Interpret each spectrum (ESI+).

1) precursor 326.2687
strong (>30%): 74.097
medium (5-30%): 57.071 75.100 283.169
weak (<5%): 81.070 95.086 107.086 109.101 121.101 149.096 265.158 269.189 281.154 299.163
Main product ions: 95.086 C7H11+, 74.097 C4H12N+, 57.071 C4H9+. Composition C19H36NO3+; not identified further. Estimated probability 0.98. Eluted at 6.3 min.

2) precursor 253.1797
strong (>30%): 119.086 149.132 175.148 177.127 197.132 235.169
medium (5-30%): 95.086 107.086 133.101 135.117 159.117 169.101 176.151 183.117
Fragments: 235.169 C15H23O2+, 177.127 C12H17O+, 175.148 C13H19+, 149.132 C11H17+. Likely formula C15H24O3 ([M+H]+, ion C15H25O3+). Estimated probability 0.97. Eluted at 6.3 min.

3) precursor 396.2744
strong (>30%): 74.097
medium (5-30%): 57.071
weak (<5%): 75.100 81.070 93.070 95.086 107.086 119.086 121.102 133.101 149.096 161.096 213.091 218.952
Main product ions: 107.086 C8H11+, 57.071 C4H9+. Composition C22H38NO5+; not identified further. Estimated probability 0.99. Eluted at 6.3 min.

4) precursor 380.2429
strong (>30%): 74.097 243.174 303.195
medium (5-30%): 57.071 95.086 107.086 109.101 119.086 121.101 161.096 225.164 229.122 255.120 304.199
Assigned ions: 303.195 C19H27O3+, 243.174 C17H23O+, 107.086 C8H11+, 95.086 C7H11+. Composition C21H34NO5+; not identified further. Estimated probability 1.00. Eluted at 6.4 min.

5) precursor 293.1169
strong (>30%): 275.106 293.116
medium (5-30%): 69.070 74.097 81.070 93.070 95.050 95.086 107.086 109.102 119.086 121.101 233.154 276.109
Main product ions: 275.106 C19H15O2+, 107.086 C8H11+, 95.086 C7H11+, 95.050 C6H7O+, 93.070 C7H9+, 81.070 C6H9+. Composition C19H17O3+; not identified further. Estimated probability 0.92. Eluted at 6.4 min.

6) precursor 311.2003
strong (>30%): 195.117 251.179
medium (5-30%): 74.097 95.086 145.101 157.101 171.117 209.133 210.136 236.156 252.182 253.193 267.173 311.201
Composition C21H27O2+; not identified further. Estimated probability 1.00. Eluted at 6.4 min.
Possible structures (probability): 0.14 Methyl 7,15-dihydroxydehydroabietate, COC(=O)C1(C)CCCC2(C)c3ccc(C(C)(C)O)cc3C(O)CC12 as [M+H-2H2O]+ | 0.14 COC(=O)C1(C)CCCC2(C)C1=CC(O)c1cc(C(C)C)ccc12 as [M+H-H2O]+ | 0.72 other

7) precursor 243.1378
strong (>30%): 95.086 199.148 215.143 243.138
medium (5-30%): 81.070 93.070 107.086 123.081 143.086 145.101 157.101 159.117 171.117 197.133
Main product ions: 215.143 C15H19O+, 199.148 C15H19+, 157.101 C12H13+, 95.086 C7H11+. Composition C16H19O2+; not identified further. Estimated probability 0.99. Eluted at 6.5 min.

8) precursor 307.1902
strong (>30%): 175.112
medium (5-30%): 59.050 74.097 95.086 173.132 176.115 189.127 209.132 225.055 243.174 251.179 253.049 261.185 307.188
Fragment formulas: 209.132 C16H17+, 189.127 C13H17O+, 175.112 C12H15O+. Composition C18H27O4+; not identified further. Estimated probability 0.99. Eluted at 6.5 min.

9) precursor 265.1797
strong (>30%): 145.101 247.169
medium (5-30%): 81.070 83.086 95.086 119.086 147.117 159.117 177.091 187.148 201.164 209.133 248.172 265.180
Fragment formulas: 247.169 C16H23O2+, 201.164 C15H21+, 187.148 C14H19+, 95.086 C7H11+. Composition C16H25O3+; not identified further. Estimated probability 1.00. Eluted at 6.5 min.

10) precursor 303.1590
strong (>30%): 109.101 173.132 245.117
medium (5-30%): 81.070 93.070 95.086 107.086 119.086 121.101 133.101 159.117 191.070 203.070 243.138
Fragments: 245.117 C15H17O3+, 203.070 C12H11O3+, 109.101 C8H13+, 107.086 C8H11+, 95.086 C7H11+, 81.070 C6H9+. Composition C18H23O4+; not identified further. Estimated probability 0.97. Eluted at 6.5 min.

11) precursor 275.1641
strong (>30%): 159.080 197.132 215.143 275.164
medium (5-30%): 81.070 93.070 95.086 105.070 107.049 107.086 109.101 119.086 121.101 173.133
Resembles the [M+H-H2O]+ spectrum of 7-hydroxy-1,4a-dimethyl-9-oxo-7-propan-2-yl-2,3,4,4b,5,6,10,10a-octahydrophenanthrene-1-carboxylic acid (CC(C)C1(O)C=C2C(=O)CC3C(C)(C(=O)O)CCCC3(C)C2CC1, m/z 317.2111); the precursor differs by -C3H6. That gives C17H23O3+. The link is tentative. Eluted at 6.6 min.

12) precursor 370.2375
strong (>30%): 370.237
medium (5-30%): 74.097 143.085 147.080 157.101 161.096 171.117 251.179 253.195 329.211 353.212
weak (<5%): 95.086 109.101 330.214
Fragment formulas: 353.212 C23H29O3+, 329.211 C21H29O3+, 143.085 C11H11+, 74.097 C4H12N+. Ion formula probably C23H32NO3+. Estimated probability 0.83. Eluted at 6.6 min.

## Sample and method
Source given for the study: environmental samples
MS platform: Q Exactive HF
Study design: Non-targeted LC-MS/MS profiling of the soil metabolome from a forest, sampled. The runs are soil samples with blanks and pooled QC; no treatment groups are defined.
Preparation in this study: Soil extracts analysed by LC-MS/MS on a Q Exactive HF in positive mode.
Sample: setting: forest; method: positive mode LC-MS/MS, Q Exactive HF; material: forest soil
Dataset: Tuebingen Forest Soil Meta-Metabolome
